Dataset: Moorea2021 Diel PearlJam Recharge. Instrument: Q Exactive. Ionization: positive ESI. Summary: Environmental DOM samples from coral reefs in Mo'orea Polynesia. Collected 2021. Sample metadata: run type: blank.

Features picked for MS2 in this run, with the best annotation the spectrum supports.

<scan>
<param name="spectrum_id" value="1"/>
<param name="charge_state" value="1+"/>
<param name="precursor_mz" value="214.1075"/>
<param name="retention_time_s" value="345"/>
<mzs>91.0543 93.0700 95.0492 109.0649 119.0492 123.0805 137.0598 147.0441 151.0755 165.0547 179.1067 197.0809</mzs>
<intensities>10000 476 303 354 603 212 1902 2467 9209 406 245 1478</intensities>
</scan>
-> The ion is C10H16NO4+.
Fragment ions: m/z 197.0809 C10H13O4+ | m/z 165.0547 C9H9O3+ | m/z 151.0755 C9H11O2+ | m/z 147.0441 C9H7O2+ | m/z 137.0598 C8H9O2+ | m/z 119.0492 C8H7O+ | m/z 93.0700 C7H9+ | m/z 91.0543 C7H7+

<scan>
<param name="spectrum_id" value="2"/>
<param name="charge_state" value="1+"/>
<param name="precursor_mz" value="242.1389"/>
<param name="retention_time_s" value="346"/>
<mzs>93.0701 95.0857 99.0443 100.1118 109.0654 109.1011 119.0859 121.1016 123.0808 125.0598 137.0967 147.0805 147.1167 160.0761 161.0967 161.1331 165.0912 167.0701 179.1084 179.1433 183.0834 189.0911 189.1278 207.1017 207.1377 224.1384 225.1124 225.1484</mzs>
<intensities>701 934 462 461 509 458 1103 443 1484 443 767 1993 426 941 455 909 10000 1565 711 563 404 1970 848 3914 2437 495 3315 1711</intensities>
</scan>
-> The ion is C12H20NO4+.
Fragment ions: m/z 225.1124 C12H17O4+ | m/z 207.1017 C12H15O3+ | m/z 189.0911 C12H13O2+ | m/z 167.0701 C9H11O3+ | m/z 165.0912 C10H13O2+ | m/z 161.0967 C11H13O+ | m/z 160.0761 C10H10NO+ | m/z 147.1167 C11H15+ | m/z 147.0805 C10H11O+ | m/z 137.0967 C9H13O+ | m/z 125.0598 C7H9O2+ | m/z 123.0808 C8H11O+ | m/z 121.1016 C9H13+ | m/z 119.0859 C9H11+ | m/z 109.1011 C8H13+ | m/z 109.0654 C7H9O+ | m/z 99.0443 C5H7O2+ | m/z 95.0857 C7H11+ | m/z 93.0701 C7H9+

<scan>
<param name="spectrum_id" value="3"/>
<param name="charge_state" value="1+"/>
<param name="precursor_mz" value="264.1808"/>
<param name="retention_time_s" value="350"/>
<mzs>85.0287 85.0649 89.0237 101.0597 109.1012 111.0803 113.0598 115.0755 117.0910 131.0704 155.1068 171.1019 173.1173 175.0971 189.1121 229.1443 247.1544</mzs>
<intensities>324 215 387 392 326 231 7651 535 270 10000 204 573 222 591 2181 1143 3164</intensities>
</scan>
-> C12H26NO5+; most likely C12H22O5 as [M+NH4]+. No structure assigned.
Fragment ions: m/z 247.1544 C12H23O5+ | m/z 229.1443 C12H21O4+ | m/z 189.1121 C9H17O4+ | m/z 175.0971 C8H15O4+ | m/z 171.1019 C9H15O3+ | m/z 131.0704 C6H11O3+ | m/z 115.0755 C6H11O2+ | m/z 113.0598 C6H9O2+

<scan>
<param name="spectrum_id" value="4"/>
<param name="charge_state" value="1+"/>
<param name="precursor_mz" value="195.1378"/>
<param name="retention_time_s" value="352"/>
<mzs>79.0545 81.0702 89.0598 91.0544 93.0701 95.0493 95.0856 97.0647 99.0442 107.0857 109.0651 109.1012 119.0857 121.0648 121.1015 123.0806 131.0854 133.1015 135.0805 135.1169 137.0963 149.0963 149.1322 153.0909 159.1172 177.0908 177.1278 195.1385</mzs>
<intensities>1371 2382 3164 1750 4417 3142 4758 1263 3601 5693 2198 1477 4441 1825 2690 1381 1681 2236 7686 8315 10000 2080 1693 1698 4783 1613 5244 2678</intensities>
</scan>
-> The ion is C12H19O2+.
Fragment ions: m/z 195.1385 C12H19O2+ precursor | m/z 177.1278 C12H17O+ | m/z 159.1172 C12H15+ | m/z 153.0909 C9H13O2+ | m/z 149.1322 C11H17+ | m/z 149.0963 C10H13O+ | m/z 137.0963 C9H13O+ | m/z 135.1169 C10H15+ | m/z 135.0805 C9H11O+ | m/z 133.1015 C10H13+ | m/z 131.0854 C10H11+ | m/z 123.0806 C8H11O+ | m/z 121.1015 C9H13+ | m/z 121.0648 C8H9O+ | m/z 119.0857 C9H11+ | m/z 109.1012 C8H13+ | m/z 109.0651 C7H9O+ | m/z 107.0857 C8H11+ | m/z 99.0442 C5H7O2+ | m/z 97.0647 C6H9O+ | m/z 95.0856 C7H11+ | m/z 95.0493 C6H7O+ | m/z 93.0701 C7H9+ | m/z 91.0544 C7H7+ | m/z 81.0702 C6H9+ | m/z 79.0545 C6H7+

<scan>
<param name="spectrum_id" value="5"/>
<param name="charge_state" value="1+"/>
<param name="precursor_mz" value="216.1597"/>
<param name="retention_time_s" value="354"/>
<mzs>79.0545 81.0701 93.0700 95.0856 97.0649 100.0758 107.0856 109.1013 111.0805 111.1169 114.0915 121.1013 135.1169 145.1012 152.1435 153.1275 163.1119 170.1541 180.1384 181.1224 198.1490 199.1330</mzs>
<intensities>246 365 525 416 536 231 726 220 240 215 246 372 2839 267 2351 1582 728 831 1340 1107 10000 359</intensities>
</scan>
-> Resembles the [M+H]+ spectrum of a known compound (CCCC(C)CC(CN)CC(=O)O, m/z 188.1645); the precursor differs by +CO. That gives C11H21NO3 ([M+H]+). The scaffold is a hypothesis.
Fragment ions: m/z 199.1330 C11H19O3+ | m/z 198.1490 C11H20NO2+ | m/z 181.1224 C11H17O2+ | m/z 180.1384 C11H18NO+ | m/z 170.1541 C10H20NO+ | m/z 163.1119 C11H15O+ | m/z 153.1275 C10H17O+ | m/z 152.1435 C10H18N+ | m/z 135.1169 C10H15+ | m/z 111.1169 C8H15+ | m/z 111.0805 C7H11O+ | m/z 109.1013 C8H13+ | m/z 107.0856 C8H11+ | m/z 100.0758 C5H10NO+ | m/z 97.0649 C6H9O+ | m/z 95.0856 C7H11+ | m/z 93.0700 C7H9+ | m/z 81.0701 C6H9+ | m/z 79.0545 C6H7+

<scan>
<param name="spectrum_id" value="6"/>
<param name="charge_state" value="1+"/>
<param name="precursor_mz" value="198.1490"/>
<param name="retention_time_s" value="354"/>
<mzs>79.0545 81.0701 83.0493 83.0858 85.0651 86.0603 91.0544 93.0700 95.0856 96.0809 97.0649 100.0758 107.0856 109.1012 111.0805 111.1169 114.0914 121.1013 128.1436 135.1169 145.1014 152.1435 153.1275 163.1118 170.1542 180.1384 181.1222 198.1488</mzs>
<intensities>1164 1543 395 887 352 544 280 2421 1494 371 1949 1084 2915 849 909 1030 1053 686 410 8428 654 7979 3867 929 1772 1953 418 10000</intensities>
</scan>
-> The ion is C11H20NO2+.
Fragment ions: m/z 198.1488 C11H20NO2+ precursor | m/z 181.1222 C11H17O2+ | m/z 180.1384 C11H18NO+ | m/z 170.1542 C10H20NO+ | m/z 163.1118 C11H15O+ | m/z 153.1275 C10H17O+ | m/z 152.1435 C10H18N+ | m/z 145.1014 C11H13+ | m/z 135.1169 C10H15+ | m/z 128.1436 C8H18N+ | m/z 121.1013 C9H13+ | m/z 114.0914 C6H12NO+ | m/z 111.1169 C8H15+ | m/z 111.0805 C7H11O+ | m/z 109.1012 C8H13+ | m/z 107.0856 C8H11+ | m/z 100.0758 C5H10NO+ | m/z 97.0649 C6H9O+ | m/z 96.0809 C6H10N+ | m/z 95.0856 C7H11+ | m/z 93.0700 C7H9+ | m/z 86.0603 C4H8NO+ | m/z 85.0651 C5H9O+ | m/z 83.0858 C6H11+ | m/z 83.0493 C5H7O+ | m/z 81.0701 C6H9+ | m/z 79.0545 C6H7+

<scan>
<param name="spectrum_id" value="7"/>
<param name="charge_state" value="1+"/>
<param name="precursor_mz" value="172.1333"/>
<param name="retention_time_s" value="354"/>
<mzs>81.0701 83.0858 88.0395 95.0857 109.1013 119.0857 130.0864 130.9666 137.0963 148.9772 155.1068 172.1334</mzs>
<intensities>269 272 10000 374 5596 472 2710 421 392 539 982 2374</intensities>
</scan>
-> The ion is C9H18NO2+.
Fragment ions: m/z 172.1334 C9H18NO2+ precursor | m/z 155.1068 C9H15O2+ | m/z 130.0864 C6H12NO2+ | m/z 119.0857 C9H11+ | m/z 109.1013 C8H13+ | m/z 88.0395 C3H6NO2+

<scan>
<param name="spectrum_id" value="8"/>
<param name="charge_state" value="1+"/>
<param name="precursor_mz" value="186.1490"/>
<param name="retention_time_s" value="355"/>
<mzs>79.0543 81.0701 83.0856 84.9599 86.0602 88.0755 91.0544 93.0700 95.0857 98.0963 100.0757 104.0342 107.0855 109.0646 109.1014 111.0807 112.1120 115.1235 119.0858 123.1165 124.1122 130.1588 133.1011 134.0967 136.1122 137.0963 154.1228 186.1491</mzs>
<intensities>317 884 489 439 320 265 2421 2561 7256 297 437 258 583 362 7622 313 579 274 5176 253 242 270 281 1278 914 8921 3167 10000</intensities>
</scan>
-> The ion is C10H20NO2+.
Fragment ions: m/z 186.1491 C10H20NO2+ precursor | m/z 154.1228 C9H16NO+ | m/z 137.0963 C9H13O+ | m/z 136.1122 C9H14N+ | m/z 134.0967 C9H12N+ | m/z 119.0858 C9H11+ | m/z 112.1120 C7H14N+ | m/z 109.1014 C8H13+ | m/z 109.0646 C7H9O+ | m/z 107.0855 C8H11+ | m/z 100.0757 C5H10NO+ | m/z 95.0857 C7H11+ | m/z 93.0700 C7H9+ | m/z 91.0544 C7H7+ | m/z 83.0856 C6H11+ | m/z 81.0701 C6H9+
